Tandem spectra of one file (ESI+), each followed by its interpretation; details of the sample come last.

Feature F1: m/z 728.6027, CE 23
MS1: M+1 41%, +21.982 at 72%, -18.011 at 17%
weak [up to 5%]:
86.0967 202.0887 282.2798 379.9303 518.5296 670.4537 685.4672
medium [5 to 25%]:
146.9818 523.4733 [C33H63O4+] 530.5295 [C36H68NO+] 545.4547 669.5034
strong [25 to 60%]:
264.2687 [C18H34N+] 548.5394 [C36H70NO2+] 587.5017 669.4408 710.5947 [C42H80NO7+ (H2O lost)]
very strong [over 60%]:
184.0734
Result: Level 3: HexCer 18:1;O2/18:0 | C42H81NO8 | [M+H]+. RT 439 s.

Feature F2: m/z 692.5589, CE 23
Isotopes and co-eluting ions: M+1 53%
weak [up to 5%]:
552.5071
medium [5 to 25%]:
551.5029 [C35H67O4+] 692.5598 [C38H79NO7P+ precursor]
very strong [over 60%]:
184.0732 [C5H15NO4P+]
Result: Ion C38H79NO7P+, likely [M+H]+ of C38H78NO7P; structure open. Likely class: Glycerophospholipids. RT 444 s.

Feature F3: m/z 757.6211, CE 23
weak [up to 5%]:
86.0964 146.9817 299.0614 552.5062 573.4844 697.4763
medium [5 to 25%]:
574.4882 698.4805
very strong [over 60%]:
184.0731 [C5H15NO4P+]
Result: Lipid SM 38:2;O2 (C43H85N2O6P, [M+H]+); chains and positions are not fixed. RT 444 s.

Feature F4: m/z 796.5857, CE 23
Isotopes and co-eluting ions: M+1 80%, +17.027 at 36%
weak [up to 5%]:
164.0085 185.0772 655.5038
medium [5 to 25%]:
753.4828 796.5919 [C45H83NO8P+ precursor]
very strong [over 60%]:
184.0732 [C5H15NO4P+]
Result: Ion formula C45H83NO8P+; adduct and structure open. Likely class: Glycerophospholipids. RT 448 s.

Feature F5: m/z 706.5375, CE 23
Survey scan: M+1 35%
weak [up to 5%]:
185.0766
medium [5 to 25%]:
565.5186 [C36H69O4+] 706.5380 [C38H77NO8P+ precursor]
very strong [over 60%]:
184.0732 [C5H15NO4P+]
Result: Ion formula C38H77NO8P+; adduct and structure open. Likely class: Glycerophospholipids. RT 458 s.

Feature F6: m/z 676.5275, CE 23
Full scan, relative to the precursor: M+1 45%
weak [up to 5%]:
392.2923 438.2980 535.5085 658.5126 676.5287 [C37H75NO7P+ precursor]
medium [5 to 25%]:
184.0730 [C5H15NO4P+] 285.2421 [C17H33O3+]
strong [25 to 60%]:
364.2611 [C18H39NO4P+]
very strong [over 60%]:
313.2736 [C19H37O3+]
Result: Ion C37H75NO7P+, likely [M+H]+ of C37H74NO7P; structure open. Likely class: Glycerophospholipids. RT 460 s.

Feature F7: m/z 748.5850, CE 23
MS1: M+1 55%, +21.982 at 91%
weak [up to 5%]:
185.0772 385.2745 705.4819
medium [5 to 25%]:
748.5866 [C41H83NO8P+ precursor]
very strong [over 60%]:
184.0732 [C5H15NO4P+]
Result: Ion C41H83NO8P+, likely [M+H]+ of C41H82NO8P; structure open. Likely class: Glycerophospholipids. RT 460 s.

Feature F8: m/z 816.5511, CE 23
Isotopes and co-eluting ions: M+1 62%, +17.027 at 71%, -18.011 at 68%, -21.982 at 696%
weak [up to 5%]:
86.0967 120.9658 145.9982 186.0776 630.5536 632.5688 633.5226 676.5363 693.5430
medium [5 to 25%]:
185.0771 653.5498 [C43H73O4+] 757.5135 [C43H75NaO7P+ (C2H5NO lost)]
strong [25 to 60%]:
164.0083 [C2H8NNaO4P+] 184.0733 675.5317 [C43H72NaO4+] 773.5089 [C43H75NaO8P+ (C2H5N lost)]
very strong [over 60%]:
631.5649 816.5472 [C45H80NNaO8P+ precursor]
Result: Ion formula C45H80NNaO8P+; adduct and structure open. Likely class: Glycerophospholipids. Another ion of the same compound would help confirm this. RT 464 s.

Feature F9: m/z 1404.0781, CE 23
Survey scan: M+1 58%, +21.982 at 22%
weak [up to 5%]:
184.0741 279.2691 311.2578 [C19H35O3+] 340.2935 390.2768 [C20H41NO4P+] 462.2982 [C23H45NO6P+] 618.9127 684.5270 808.5823 961.7365 1156.7769 1157.7942 1182.7694
medium [5 to 25%]:
313.2731 [C19H37O3+] 561.5245 702.5430
strong [25 to 60%]:
364.2613 [C18H39NO4P+]
very strong [over 60%]:
339.2893 [C21H39O3+]
Result: Lipid PE O-34:2 (C39H76NO7P, [2M+H]+); chains and positions are not fixed. Another ion of the same compound would help confirm this. RT 467 s.

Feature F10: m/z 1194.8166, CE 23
weak [up to 5%]:
202.0887 219.1755 730.2929 732.4218 823.4045
medium [5 to 25%]:
184.0735 787.4759 [C48H67O9+] 843.5378 [C52H75O9+] 897.4765 [C53H69O12+] 899.6044 [C56H83O9+] 1194.8198 [C73H112NO12+ precursor]
strong [25 to 60%]:
563.2275 619.2896 675.3524 [C40H51O9+] 785.3531 [C45H53O12+] 841.4146 [C49H61O12+]
very strong [over 60%]:
729.2898 [C41H45O12+] 731.4151 [C44H59O9+]
Result: Antioxidant 1010, CC(C)(C)c1cc(CCC(=O)OCC(COC(=O)CCc2cc(C(C)(C)C)c(O)c(C(C)(C)C)c2)(COC(=O)CCc2cc(C(C)(C)C)c(O)c(C(C)(C)C)c2)COC(=O)CCc2cc(C(C)(C)C)c(O)c(C(C)(C)C)c2)cc(C(C)(C)C)c1O; C73H108O12, [M+NH4]+. No standard was run. RT 470 s.

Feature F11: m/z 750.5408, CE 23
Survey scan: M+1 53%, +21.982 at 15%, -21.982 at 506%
weak [up to 5%]:
120.9660 145.9978 185.0768 186.0779 361.2736 387.2898 412.2586 441.2376 459.2469 626.5185 627.5295 708.5010
medium [5 to 25%]:
184.0732 587.5394 [C39H71O3+] 609.5210 [C39H70NaO3+]
strong [25 to 60%]:
164.0082 [C2H8NNaO4P+]
very strong [over 60%]:
707.4977 [C39H73NaO7P+ (C2H5N lost)] 750.5397 [C41H78NNaO7P+ precursor]
Result: Ion formula C41H78NNaO7P+; adduct and structure open. Likely class: Glycerophospholipids. Another ion of the same compound would help confirm this. RT 471 s.

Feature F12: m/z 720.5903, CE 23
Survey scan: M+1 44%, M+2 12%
weak [up to 5%]:
185.0768 579.5341
medium [5 to 25%]:
720.5907 [C40H83NO7P+ precursor]
very strong [over 60%]:
184.0733 [C5H15NO4P+]
Result: Ion C40H83NO7P+, likely [M+H]+ of C40H82NO7P; structure open. Likely class: Glycerophospholipids. RT 473 s.

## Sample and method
Organism: Homo sapiens
Acquired on: Thermo Orbitrap Exploris 240
Sample: material: cultured fibroblast cells; time: 72 hours post infection; treatment: HCMV infection (TB40/E-GFP); strain: HFF-hTERT fibroblasts; sample source: Primary human fibroblast cells (HFF)
Project: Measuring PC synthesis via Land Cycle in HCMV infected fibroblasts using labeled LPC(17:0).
